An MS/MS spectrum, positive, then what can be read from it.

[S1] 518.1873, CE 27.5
  207.0652|100 C11H11O4+
  85.0290|98 C4H5O2+
  115.0393|81 C5H7O3+
  145.0496|65 C6H9O4+
  127.0391|59 C6H7O3+
  225.0757|43 C11H13O5+
  97.0289|37 C5H5O2+
  175.0390|36 C10H7O3+
  69.0343|33 C4H5O+
  133.0497|23 C5H9O4+
-> Likely formula C22H28O13 ([M+NH4]+, ion C22H32NO13+). (p = 0.99).

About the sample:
Organism listed for the study: Stemona japonica
Mass spectrometer: Q Exactive
Data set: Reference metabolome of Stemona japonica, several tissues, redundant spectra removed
